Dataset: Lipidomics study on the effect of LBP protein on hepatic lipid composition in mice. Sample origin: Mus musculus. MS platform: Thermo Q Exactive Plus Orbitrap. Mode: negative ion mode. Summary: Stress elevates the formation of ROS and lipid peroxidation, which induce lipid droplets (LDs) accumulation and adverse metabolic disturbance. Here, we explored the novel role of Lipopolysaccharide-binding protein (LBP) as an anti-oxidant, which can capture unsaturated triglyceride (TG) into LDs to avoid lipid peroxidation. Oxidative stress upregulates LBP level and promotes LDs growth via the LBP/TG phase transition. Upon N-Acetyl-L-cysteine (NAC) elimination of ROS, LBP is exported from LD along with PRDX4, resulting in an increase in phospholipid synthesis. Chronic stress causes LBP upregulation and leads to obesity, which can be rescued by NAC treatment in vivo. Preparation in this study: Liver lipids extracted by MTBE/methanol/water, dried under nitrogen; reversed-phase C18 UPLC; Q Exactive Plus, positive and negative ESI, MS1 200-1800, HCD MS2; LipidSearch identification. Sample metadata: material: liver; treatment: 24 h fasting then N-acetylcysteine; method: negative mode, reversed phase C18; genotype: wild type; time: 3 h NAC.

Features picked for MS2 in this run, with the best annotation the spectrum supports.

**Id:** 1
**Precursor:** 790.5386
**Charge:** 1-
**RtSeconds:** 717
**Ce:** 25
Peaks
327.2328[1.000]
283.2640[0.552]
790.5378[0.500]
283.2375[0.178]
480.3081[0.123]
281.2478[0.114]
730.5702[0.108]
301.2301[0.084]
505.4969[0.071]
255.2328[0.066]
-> Ion C45H77NO8P-, likely [M-H]- of C45H78NO8P; structure open. Class: Glycerophospholipids. Confidence 0.96.
Fragment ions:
- 255.2328 = C16H31O2-
- 281.2478 = C18H33O2-
- 283.2640 = C18H35O2-
- 327.2328 = C22H31O2-
- 480.3081 = C23H47NO7P-
- 790.5378 = C45H77NO8P- precursor

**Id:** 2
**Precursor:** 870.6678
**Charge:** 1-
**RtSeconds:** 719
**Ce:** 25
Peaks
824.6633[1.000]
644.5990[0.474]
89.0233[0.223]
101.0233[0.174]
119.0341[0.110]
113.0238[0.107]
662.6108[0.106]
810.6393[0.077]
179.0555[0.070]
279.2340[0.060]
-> The ion is C49H92NO11-. Confidence 1.00.
Fragment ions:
- 113.0238 = C5H5O3-
- 119.0341 = C4H7O4-
- 179.0555 = C6H11O6-
- 644.5990 = C42H78NO3-
- 824.6633 = C48H90NO9- (CH2O2 lost)

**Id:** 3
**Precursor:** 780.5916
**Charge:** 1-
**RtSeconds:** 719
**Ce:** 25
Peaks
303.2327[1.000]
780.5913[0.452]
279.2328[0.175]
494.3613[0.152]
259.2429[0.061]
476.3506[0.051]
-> Ion C45H83NO7P-, likely [M-H]- of C45H84NO7P; structure open. Confidence 0.99.
Fragment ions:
- 259.2429 = C19H31-
- 279.2328 = C18H31O2-
- 303.2327 = C20H31O2-
- 476.3506 = C25H51NO5P-
- 494.3613 = C25H53NO6P-
- 780.5913 = C45H83NO7P- precursor

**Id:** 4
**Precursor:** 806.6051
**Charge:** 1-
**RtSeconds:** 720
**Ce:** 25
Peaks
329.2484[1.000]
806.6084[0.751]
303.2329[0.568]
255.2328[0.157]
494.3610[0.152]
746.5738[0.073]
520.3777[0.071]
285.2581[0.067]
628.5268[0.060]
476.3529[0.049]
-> Ion C47H85NO7P-, likely [M-H]- of C47H86NO7P; structure open. Confidence 0.93.
Fragment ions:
- 255.2328 = C16H31O2-
- 285.2581 = C21H33-
- 303.2329 = C20H31O2-
- 329.2484 = C22H33O2-
- 494.3610 = C25H53NO6P-
- 520.3777 = C27H55NO6P-
- 806.6084 = C47H85NO7P- precursor

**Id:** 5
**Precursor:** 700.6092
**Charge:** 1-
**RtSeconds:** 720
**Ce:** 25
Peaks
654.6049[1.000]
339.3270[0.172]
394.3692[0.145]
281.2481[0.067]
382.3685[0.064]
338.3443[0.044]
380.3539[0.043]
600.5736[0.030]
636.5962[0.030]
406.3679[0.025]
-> The ion is C41H82NO7-. Confidence 1.00.
Fragment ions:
- 281.2481 = C18H33O2-
- 339.3270 = C22H43O2-
- 380.3539 = C24H46NO2-
- 382.3685 = C24H48NO2-
- 394.3692 = C25H48NO2-
- 654.6049 = C40H80NO5- (CH2O2 lost)

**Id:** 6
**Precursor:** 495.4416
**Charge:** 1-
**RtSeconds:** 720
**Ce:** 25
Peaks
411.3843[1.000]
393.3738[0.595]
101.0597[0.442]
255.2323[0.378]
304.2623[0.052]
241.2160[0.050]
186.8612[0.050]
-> The ion is C31H59O4-. Confidence 0.95.
Fragment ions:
- 255.2323 = C16H31O2-
- 393.3738 = C26H49O2-
- 411.3843 = C26H51O3- (C5H8O lost)

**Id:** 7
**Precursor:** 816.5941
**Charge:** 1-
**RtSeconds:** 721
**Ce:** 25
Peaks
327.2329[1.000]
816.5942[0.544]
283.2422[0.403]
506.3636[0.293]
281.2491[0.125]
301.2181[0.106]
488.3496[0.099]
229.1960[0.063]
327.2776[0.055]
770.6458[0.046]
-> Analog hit: PE O-40:7 | [M-H]- | delta +42.0470 | +C3H6. Ion C48H83NO7P-, neutral C48H84NO7P. Most simply C3H6 more (longer chain), position undetermined. The scaffold is a hypothesis.
Fragment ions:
- 229.1960 = C17H25-
- 283.2422 = C21H31-
- 327.2329 = C22H31O2-
- 488.3496 = C26H51NO5P-
- 506.3636 = C33H48NO3-
- 816.5942 = C48H83NO7P- precursor

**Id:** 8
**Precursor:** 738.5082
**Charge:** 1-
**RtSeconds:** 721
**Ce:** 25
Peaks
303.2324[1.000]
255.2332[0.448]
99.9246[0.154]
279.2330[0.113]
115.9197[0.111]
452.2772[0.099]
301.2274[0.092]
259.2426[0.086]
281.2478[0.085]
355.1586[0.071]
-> Ion C41H73NO8P-, likely [M-H]- of C41H74NO8P; structure open. Class: Glycerophospholipids. Confidence 0.94.
Fragment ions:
- 255.2332 = C16H31O2-
- 259.2426 = C19H31-
- 279.2330 = C18H31O2-
- 281.2478 = C18H33O2-
- 303.2324 = C20H31O2-
- 452.2772 = C21H43NO7P-

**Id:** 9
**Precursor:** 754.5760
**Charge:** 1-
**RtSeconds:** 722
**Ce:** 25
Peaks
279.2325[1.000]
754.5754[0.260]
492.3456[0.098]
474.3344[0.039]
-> Lipid PE O-38:3 (C43H82NO7P, [M-H]-); chains and positions are not fixed. Confidence 0.92.
Fragment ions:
- 279.2325 = C18H31O2-
- 492.3456 = C25H51NO6P-
- 754.5754 = C43H81NO7P- precursor

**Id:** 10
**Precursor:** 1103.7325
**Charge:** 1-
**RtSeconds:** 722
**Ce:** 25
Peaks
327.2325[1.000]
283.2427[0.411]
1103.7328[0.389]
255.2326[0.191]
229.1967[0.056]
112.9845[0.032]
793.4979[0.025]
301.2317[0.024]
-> Ion C66H104O11P-, likely [M-H]- of C66H105O11P; structure open. Confidence 0.96.
Fragment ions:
- 229.1967 = C17H25-
- 255.2326 = C16H31O2-
- 283.2427 = C21H31-
- 327.2325 = C22H31O2-
- 1103.7328 = C66H104O11P- precursor
Possible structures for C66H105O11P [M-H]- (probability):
- CCC=CCC=CCC=CCC=CCC=CCC=CCCC(=O)OCC(COP(=O)(O)OCC(CO)OC(=O)CCCCCCCCCCCCCCC)OC(=O)CCC=CCC=CCC=CCC=CCC=CCC=CCC: 42%
- CCC=CCC=CCC=CCC=CCC=CCC=CCCC(=O)OC(CO)COP(=O)(O)OCC(COC(=O)CCCCCCCCCCCCCCC)OC(=O)CCC=CCC=CCC=CCC=CCC=CCC=CCC: 19%
- CCC=CCC=CCC=CCC=CCC=CCC=CCCC(=O)OCC(COP(=O)(O)OCC(CO)OC(=O)CCCCCCCC=CCC=CCC=CCC)OC(=O)CCCCCCCCCC=CCC=CCC=CCC: 10%
- CCC=CCC=CCC=CCC=CCC=CCC=CCCC(=O)OC(COC(=O)CCCC=CCC=CCC=CCC=CCC=CCC)COP(=O)(O)OCC(CO)OC(=O)CCCCCCCC=CCCCCCCCC: 4%
- CCC=CCC=CCC=CCC=CCC=CCC=CCCC(=O)OC(COC(=O)CCCCCCCC=CCCCCCCCC)COP(=O)(O)OCC(CO)OC(=O)CCCC=CCC=CCC=CCC=CCC=CCC: 3%
- other: 22%

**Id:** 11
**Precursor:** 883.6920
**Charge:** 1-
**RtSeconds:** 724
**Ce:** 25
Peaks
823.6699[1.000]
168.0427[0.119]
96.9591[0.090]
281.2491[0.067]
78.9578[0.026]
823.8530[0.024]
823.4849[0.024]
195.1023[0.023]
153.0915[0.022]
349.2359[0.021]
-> Fragments are those of a sphingomyelin. Mass fits SM 44:3;O2, C49H95N2O6P, as [M+HCOO]-.
Fragment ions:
- 168.0427 = C4H11NO4P-
- 281.2491 = C18H33O2-
- 823.6699 = C48H92N2O6P- (C2H4O2 lost)

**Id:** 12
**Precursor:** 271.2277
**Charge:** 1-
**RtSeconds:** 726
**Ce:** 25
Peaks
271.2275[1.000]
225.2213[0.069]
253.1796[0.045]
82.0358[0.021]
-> The ion is C16H31O3-. Possibly formed in the source. Confidence 0.93.
Fragment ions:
- 225.2213 = C15H29O- (CH2O2 lost)
- 271.2275 = C16H31O3- precursor
